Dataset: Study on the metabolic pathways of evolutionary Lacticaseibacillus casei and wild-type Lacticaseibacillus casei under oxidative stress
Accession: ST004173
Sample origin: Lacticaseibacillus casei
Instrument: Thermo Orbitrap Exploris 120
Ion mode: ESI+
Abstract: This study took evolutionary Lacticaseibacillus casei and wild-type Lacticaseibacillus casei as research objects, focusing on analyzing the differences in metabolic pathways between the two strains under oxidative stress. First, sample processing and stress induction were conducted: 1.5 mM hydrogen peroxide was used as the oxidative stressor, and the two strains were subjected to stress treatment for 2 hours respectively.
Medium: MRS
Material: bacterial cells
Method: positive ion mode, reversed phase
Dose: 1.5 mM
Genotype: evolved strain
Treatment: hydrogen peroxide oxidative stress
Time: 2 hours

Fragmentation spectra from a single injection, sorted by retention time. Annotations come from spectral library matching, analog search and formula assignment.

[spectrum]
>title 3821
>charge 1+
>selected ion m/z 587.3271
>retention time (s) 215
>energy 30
69.0335/14 [C4H5O+]
73.0284/5 [C3H5O2+]
73.0648/3
81.0335/2
83.0491/7 [C5H7O+]
85.0285/1
87.0440/38 [C4H7O2+]
89.0596/100 [C4H9O2+]
95.0490/3
99.0440/27 [C5H7O2+]
107.0702/1
109.0647/1
111.0440/18 [C6H7O2+]
113.0596/2
117.0909/2
125.0596/8 [C7H9O2+]
129.0546/5 [C6H9O3+]
131.0701/6 [C6H11O3+]
133.0858/47 [C6H13O3+]
137.0597/4
151.0966/2
155.0702/16 [C8H11O3+]
173.0806/4 [C8H13O4+]
175.0964/2
177.1119/5 [C8H17O4+]
195.1225/1
199.0962/2
243.1223/1
287.1490/2
Assignment: Likely formula C26H50O14 ([M+H]+, ion C26H51O14+).
Structure candidates for C26H50O14 [M+H]+, most likely first: OCCOCCOCCOCCOCCOC1COC2C(OCCOCCOCCOCCOCCO)COC12 (in silico) 9%; O=C(CCCCC(=O)OCCOCCOCCOCCOCCO)OCCOCCOCCOCCOCCO (in silico) 4%; none of these 87%

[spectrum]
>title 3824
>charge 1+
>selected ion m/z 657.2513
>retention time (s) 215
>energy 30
70.0288/10 [C3H4NO+]
70.0652/6 [C4H8N+]
86.0964/8 [C5H12N+]
110.0713/8 [C5H8N3+]
120.0808/61 [C8H10N+]
127.0501/16 [C5H7N2O2+]
145.0607/20 [C5H9N2O3+]
166.0862/37 [C9H12NO2+]
173.0556/25 [C6H9N2O4+]
177.1022/73 [C10H13N2O+]
198.0871/7 [C8H12N3O3+]
205.0969/17 [C11H13N2O2+]
213.0983/5 [C8H13N4O3+]
216.0970/4
217.0967/3
230.0771/5 [C8H12N3O5+]
235.1075/34 [C12H15N2O3+]
242.0767/4 [C9H12N3O5+]
257.0923/4
263.1028/9 [C13H15N2O4+]
270.0722/4 [C10H12N3O6+]
274.1187/5 [C14H16N3O3+]
275.1028/4 [C14H15N2O4+]
281.1131/100 [C13H17N2O5+]
288.0827/36 [C10H14N3O7+]
292.1302/5
306.0930/3
320.1237/9 [C15H18N3O5+]
338.1343/11 [C15H20N3O6+]
371.1351/5 [C18H19N4O5+]
372.1196/3
389.1454/17 [C18H21N4O6+]
407.1561/8 [C18H23N4O7+]
417.1401/4
435.1509/9 [C19H23N4O8+]
453.1614/15 [C19H25N4O9+]
Assignment: Likely formula C30H36N6O11 ([M+H]+, ion C30H37N6O11+). Likely class: Polypeptides.
Structure candidates for C30H36N6O11 [M+H]+, most likely first: NCC(=O)NC(Cc1ccccc1)C(=O)NC(CC(=O)O)C(=O)NCC(=O)NC(CC(=O)O)C(=O)NC(Cc1ccccc1)C(=O)O (in silico) 20%; NC(Cc1ccccc1)C(=O)NCC(=O)NC(CC(=O)O)C(=O)NCC(=O)NC(CC(=O)O)C(=O)NC(Cc1ccccc1)C(=O)O (in silico) 3%; none of these 77%

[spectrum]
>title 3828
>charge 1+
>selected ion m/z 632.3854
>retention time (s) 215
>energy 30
69.0335/11 [C4H5O+]
70.0650/3
73.0284/5 [C3H5O2+]
73.0648/2
81.0336/1
83.0491/5 [C5H7O+]
86.0964/3
87.0440/38 [C4H7O2+]
89.0596/100 [C4H9O2+]
95.0490/3
99.0440/27 [C5H7O2+]
107.0700/2
111.0440/19 [C6H7O2+]
113.0598/3
117.0909/3
125.0598/9 [C7H9O2+]
129.0543/5 [C6H9O3+]
131.0702/8 [C6H11O3+]
133.0858/66 [C6H13O3+]
134.0893/2
137.0602/4 [C8H9O2+]
151.0969/3
155.0701/22 [C8H11O3+]
173.0808/5 [C8H13O4+]
175.0966/3
177.1122/12 [C8H17O4+]
195.1231/3
199.0961/4 [C10H15O4+]
217.1065/2
239.1481/3
243.1262/3
261.1339/3
287.1490/4
305.1587/2
331.1744/2
587.3280/2
Assignment: Tentative composition C28H58NO14+.

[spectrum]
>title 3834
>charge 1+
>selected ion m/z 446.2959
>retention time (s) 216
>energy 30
59.0491/5 [C3H7O+]
70.0650/1
73.0648/1
86.0964/2
87.0440/13 [C4H7O2+]
89.0596/100 [C4H9O2+]
103.0753/3
129.0913/1
130.0862/1
131.0702/4
133.0858/53 [C6H13O3+]
147.1012/2
175.0966/2
177.1120/9 [C8H17O4+]
Assignment: Likely formula C19H40O10 ([M+NH4]+, ion C19H44NO10+). Likely class: Organooxygen compounds.
Structure candidates for C19H40O10 [M+NH4]+, most likely first: nonaethylene glycol monomethyl ether, COCCOCCOCCOCCOCCOCCOCCOCCOCCO 30%; OCCOCCOCCCOCCOCCOCCOCCOCCOCCO (in silico) 3%; none of these 67%

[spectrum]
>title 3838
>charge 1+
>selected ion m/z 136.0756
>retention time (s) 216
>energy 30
91.0542/100 [C7H7+ (loss of CH3NO)]
92.0575/3
136.0756/84 [precursor]
Assignment: The ion is C8H10NO+.

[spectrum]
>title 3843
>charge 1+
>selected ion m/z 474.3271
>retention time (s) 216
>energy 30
59.0493/3
70.0652/12
72.0808/3
73.0645/1
84.0808/1
86.0597/2
86.0964/16
87.0441/17 [C4H7O2+]
89.0597/100 [C4H9O2+]
103.0753/2
116.0707/2
117.0913/1
120.0808/3
129.0913/2
129.1019/1
130.0862/2
131.0700/5 [C6H11O3+]
132.1022/3
133.0859/62 [C6H13O3+]
136.0760/2
147.1016/3
166.0871/1
171.0750/1
175.0964/2
177.1124/12 [C8H17O4+]
183.1135/2
187.1074/2
197.1294/1
201.1232/15
221.1386/1
229.1185/4
229.1571/1
243.1341/2
247.1293/3
Assignment: Likely formula C21H44O10 ([M+NH4]+, ion C21H48NO10+). Likely class: Organooxygen compounds.
Structure candidates for C21H44O10 [M+NH4]+, most likely first: CCCOCCOCCOCCOCCOCCOCCOCCOCCOCCO 10%; CC(O)COC(C)COC(C)COCCOCCOCCOCCOCCOCCO (in silico) 8%; CC(CO)OCC(C)OCC(C)OCCOCCOCCOCCOCCOCCO (in silico) 7%; CC(C)OCCOCCOCCOCCOCCOCCOCCOCCOCCO 3%; none of these 72%

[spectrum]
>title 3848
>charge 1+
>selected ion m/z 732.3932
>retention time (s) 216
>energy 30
84.0443/32 [C4H6NO+]
86.0964/12 [C5H12N+]
101.0709/100 [C4H9N2O+]
102.0549/10 [C4H8NO2+]
118.0863/1
120.0807/30 [C8H10N+]
181.0971/5 [C9H13N2O2+]
183.1125/7 [C9H15N2O2+]
187.1075/3
199.1076/28 [C9H15N2O3+]
208.1083/7 [C10H14N3O2+]
209.0919/8 [C10H13N2O3+]
226.1189/1
227.1024/82 [C10H15N2O4+]
228.1049/2
229.1181/35 [C10H17N2O4+]
233.1646/57 [C14H21N2O+]
234.1672/2
242.1493/7 [C11H20N3O3+]
245.1104/3
247.1287/14 [C10H19N2O5+]
261.1596/28 [C15H21N2O2+]
270.1453/1
278.1861/4
326.1709/7 [C15H24N3O5+]
337.1509/2
338.1341/8 [C15H20N3O6+]
344.1815/91 [C15H26N3O6+]
345.1842/3
355.1615/6 [C15H23N4O6+]
357.1756/1
371.2096/2
389.2184/11 [C20H29N4O4+]
409.2090/2
454.2293/24 [C20H32N5O7+]
455.2235/2
Assignment: Likely formula C35H53N7O10 ([M+H]+, ion C35H54N7O10+). Likely class: Carboxylic acids and derivatives.
Structure candidates for C35H53N7O10 [M+H]+, most likely first: CC(C)CC(NC(=O)C(N)Cc1ccccc1)C(=O)NC(CCC(N)=O)C(=O)N1CCCC1C(=O)NC(CCC(=O)O)C(=O)NC(C(=O)O)C(C)C (in silico) 19%; none of these 81%

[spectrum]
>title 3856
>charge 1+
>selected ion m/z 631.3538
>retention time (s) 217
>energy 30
69.0335/13 [C4H5O+]
73.0284/5 [C3H5O2+]
73.0648/2
81.0335/2
83.0491/7 [C5H7O+]
85.0285/2
87.0440/39 [C4H7O2+]
89.0596/100 [C4H9O2+]
95.0491/3
99.0440/27 [C5H7O2+]
107.0702/1
109.0649/1
111.0440/17 [C6H7O2+]
113.0598/2
117.0909/2
125.0596/8 [C7H9O2+]
129.0546/5 [C6H9O3+]
130.0864/1
131.0702/6 [C6H11O3+]
133.0858/50 [C6H13O3+]
137.0597/4
151.0964/1
155.0702/15 [C8H11O3+]
173.0807/4
175.0964/2
177.1120/6 [C8H17O4+]
195.1224/1
199.0963/2
243.1223/2
287.1482/2
331.1759/1
Assignment: Likely formula C28H54O15 ([M+H]+, ion C28H55O15+).
Structure candidates for C28H54O15 [M+H]+, most likely first: OCCOCCOCCOCCOCCOCCOC1COC2C(OCCOCCOCCOCCOCCO)COC12 (in silico) 17%; none of these 83%

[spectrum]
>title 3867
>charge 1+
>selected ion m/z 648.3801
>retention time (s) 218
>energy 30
69.0335/10 [C4H5O+]
70.0370/2
70.0651/3
73.0284/5 [C3H5O2+]
73.0649/2
81.0336/2
83.0491/6 [C5H7O+]
87.0440/40 [C4H7O2+]
88.0473/6
89.0596/100 [C4H9O2+]
90.0630/18
91.0638/5
95.0491/3
99.0440/25 [C5H7O2+]
100.0473/6
111.0440/14 [C6H7O2+]
112.0475/5
113.0597/3
117.0910/2
125.0596/6 [C7H9O2+]
126.0633/2
129.0546/4 [C6H9O3+]
131.0704/5 [C6H11O3+]
132.0733/2
133.0859/55 [C6H13O3+]
134.0893/15
135.0904/6
137.0598/3
155.0702/15 [C8H11O3+]
156.0737/6
157.0733/2
173.0808/4
175.0990/2
177.1126/6 [C8H17O4+]
178.1154/3
199.0956/2
Assignment: Likely formula C28H54O15 ([M+NH4]+, ion C28H58NO15+).
Structure candidates for C28H54O15 [M+NH4]+, most likely first: OCCOCCOCCOCCOCCOCCOC1COC2C(OCCOCCOCCOCCOCCO)COC12 (in silico) 14%; none of these 86%

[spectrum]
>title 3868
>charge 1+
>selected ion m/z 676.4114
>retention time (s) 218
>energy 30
73.0284/4 [C3H5O2+]
73.0648/2
81.0334/3
83.0492/6 [C5H7O+]
85.0284/1
86.0965/3
87.0440/36 [C4H7O2+]
89.0596/100 [C4H9O2+]
90.0636/1
95.0492/4 [C6H7O+]
99.0440/25 [C5H7O2+]
111.0440/18 [C6H7O2+]
113.0597/2
117.0907/2
125.0596/7 [C7H9O2+]
129.0546/6 [C6H9O3+]
131.0704/8 [C6H11O3+]
133.0858/64 [C6H13O3+]
137.0594/4
151.0966/2
155.0700/19 [C8H11O3+]
173.0804/6 [C8H13O4+]
175.0968/4
177.1119/10 [C8H17O4+]
189.0870/2
195.1226/2
199.0963/4
217.1062/2
239.1499/2
243.1225/3
261.1338/1
263.1388/2
287.1500/3
305.1611/1
331.1756/2
375.2003/1
Assignment: Tentative composition C30H62NO15+.
Structure candidates for C30H58O15 [M+NH4]+, most likely first: CCOCCOCCOCCOCCOCCOC1COC2C(OCCOCCOCCOCCOCCOCCO)COC12 (in silico) 12%; none of these 88%

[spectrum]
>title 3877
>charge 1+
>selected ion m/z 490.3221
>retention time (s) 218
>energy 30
59.0492/5 [C3H7O+]
70.0652/14
72.0808/1
73.0649/2
86.0963/1
87.0441/17 [C4H7O2+]
89.0597/100 [C4H9O2+]
90.0631/1
103.0753/3
117.0910/1
120.0806/1
127.0864/2
129.0910/1
130.0863/2
131.0703/4 [C6H11O3+]
133.0858/51 [C6H13O3+]
136.0757/3
147.1014/2
155.0815/3
175.0966/2
177.1121/9 [C8H17O4+]
229.1545/30
235.1441/4
263.1389/4
320.1613/1
Assignment: Likely formula C21H44O11 ([M+NH4]+, ion C21H48NO11+). Likely class: Organooxygen compounds.
Structure candidates for C21H44O11 [M+NH4]+, most likely first: COCCOCCOCCOCCOCCOCCOCCOCCOCCOCCO 8%; CC(O)COCCOCCOCCOCCOCCOCCOCCOCCOCCO 4%; none of these 88%

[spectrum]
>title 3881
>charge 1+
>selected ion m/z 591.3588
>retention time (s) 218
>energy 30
73.0648/2
87.0440/13 [C4H7O2+]
89.0596/100 [C4H9O2+ (piece *CCOCCO)]
117.0909/1 [C6H13O2+]
130.0861/1
131.0702/3 [C6H11O3+]
133.0858/44 [C6H13O3+ (piece *CCOCCOCCO)]
177.1120/5 [C8H17O4+ (piece *CCOCCOCCOCCO)]
Assignment: C26H54O14, seen as [M+H]+. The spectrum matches HO-PEG13-OH, C(COCCO)OCCOCCOCCOCCOCCOCCOCCOCCOCCOCCOCCO (MSI level 2). Stereochemistry is not determined.

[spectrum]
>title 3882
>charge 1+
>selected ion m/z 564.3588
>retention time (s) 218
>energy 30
70.0652/5
72.0809/1
73.0647/2 [C4H9O+]
86.0965/4
87.0441/11 [C4H7O2+]
88.0474/2
89.0597/100 [C4H9O2+]
90.0630/19
91.0639/8
117.0913/1 [C6H13O2+]
120.0808/1
130.0863/2
131.0701/3 [C6H11O3+]
133.0859/46 [C6H13O3+]
134.0892/15
135.0904/8
177.1125/7 [C8H17O4+]
178.1155/3
179.1173/2
226.1184/1
226.9392/2
229.1549/1
Assignment: Level 3: C24H50O13 | [M+NH4]+ | dodecaethylene glycol or isomer | OCCOCCOCCOCCOCCOCCOCCOCCOCCOCCOCCOCCO. Class: Organic oxygen compounds > Organooxygen compounds.

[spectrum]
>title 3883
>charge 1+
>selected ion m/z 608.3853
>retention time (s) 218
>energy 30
73.0647/2 [C4H9O+]
87.0440/12 [C4H7O2+]
88.0472/2
89.0596/100 [C4H9O2+]
90.0629/16
117.0910/1 [C6H13O2+]
131.0703/3
133.0858/52 [C6H13O3+]
134.0892/14
175.0963/1
177.1120/8 [C8H17O4+]
178.1154/3
Assignment: Formula C26H54O14, ion [M+NH4]+. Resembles HO-PEG13-OH (OCCOCCOCCOCCOCCOCCOCCOCCOCCOCCOCCOCCOCCO) but not peak for peak; possibly an isomer.

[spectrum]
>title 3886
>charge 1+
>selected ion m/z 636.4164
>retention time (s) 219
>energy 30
70.0652/3
73.0650/2
86.0963/2
87.0441/12 [C4H7O2+]
89.0597/100 [C4H9O2+]
117.0910/1
131.0702/3
133.0859/61 [C6H13O3+]
175.0963/2
177.1121/10 [C8H17O4+]
314.1712/2
315.1730/2
Assignment: Likely formula C28H58O14 ([M+NH4]+, ion C28H62NO14+). Likely class: Organooxygen compounds.
Structure candidates for C28H58O14 [M+NH4]+, most likely first: CCOCCOCCOCCOCCOCCOCCOCCOCCOCCOCCOCCOCCOCCO 19%; OCCOCCOCCOCCOCCOCCOCCCCOCCOCCOCCOCCOCCOCCO (in silico) 13%; none of these 68%

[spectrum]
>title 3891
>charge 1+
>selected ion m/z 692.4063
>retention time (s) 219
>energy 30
73.0284/4 [C3H5O2+]
73.0648/2
81.0335/2
83.0491/6 [C5H7O+]
85.0284/1
87.0440/36 [C4H7O2+]
89.0596/100 [C4H9O2+]
95.0491/3
99.0440/25 [C5H7O2+]
107.0701/1
109.0647/1
111.0440/16 [C6H7O2+]
113.0596/3
117.0910/2
125.0596/7 [C7H9O2+]
129.0546/5 [C6H9O3+]
131.0702/7 [C6H11O3+]
133.0858/63 [C6H13O3+]
137.0595/4 [C8H9O2+]
151.0965/2
155.0702/18 [C8H11O3+]
173.0807/5 [C8H13O4+]
175.0963/3
177.1120/10 [C8H17O4+]
195.1227/2
199.0962/3
217.1067/1
239.1492/1
243.1224/2
261.1332/1
287.1482/2
305.1603/1
331.1750/1
Assignment: Likely formula C30H58O16 ([M+NH4]+, ion C30H62NO16+).

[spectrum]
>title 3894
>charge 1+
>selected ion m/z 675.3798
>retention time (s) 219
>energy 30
73.0284/5 [C3H5O2+]
73.0647/2
81.0335/2
83.0491/6 [C5H7O+]
85.0285/1
87.0440/37 [C4H7O2+]
89.0596/100 [C4H9O2+]
95.0491/3
99.0440/25 [C5H7O2+]
103.0387/1
107.0698/1
109.0648/1
111.0440/16 [C6H7O2+]
113.0596/3
117.0907/2
125.0596/7 [C7H9O2+]
129.0546/4 [C6H9O3+]
131.0702/5 [C6H11O3+]
133.0858/49 [C6H13O3+]
137.0596/4
151.0967/1
155.0701/14 [C8H11O3+]
173.0807/4 [C8H13O4+]
175.0964/2
177.1120/6 [C8H17O4+]
199.0958/2
243.1224/2
287.1486/2
Assignment: Likely formula C30H58O16 ([M+H]+, ion C30H59O16+).
Structure candidates for C30H58O16 [M+H]+, most likely first: OCCOCCOCCOCCOCCOCCOC1COC2C(OCCOCCOCCOCCOCCOCCO)COC12 (in silico) 7%; OCCOCCOCCOCCOCCOCCOCCOC1COC2C(OCCOCCOCCOCCOCCO)COC12 (in silico) 4%; none of these 89%

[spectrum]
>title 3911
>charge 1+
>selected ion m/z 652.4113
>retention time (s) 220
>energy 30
73.0648/1 [C4H9O+]
87.0440/14 [C4H7O2+]
89.0596/100 [C4H9O2+]
117.0909/2 [C6H13O2+]
130.0861/1
131.0702/4 [C6H11O3+]
133.0858/57 [C6H13O3+]
175.0963/2 [C8H15O4+]
177.1119/9 [C8H17O4+]
244.1291/1
Assignment: Formula C28H58O15, ion [M+NH4]+. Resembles HO-PEG14-OH (OCCOCCOCCOCCOCCOCCOCCOCCOCCOCCOCCOCCOCCOCCO) but not peak for peak; possibly an isomer.
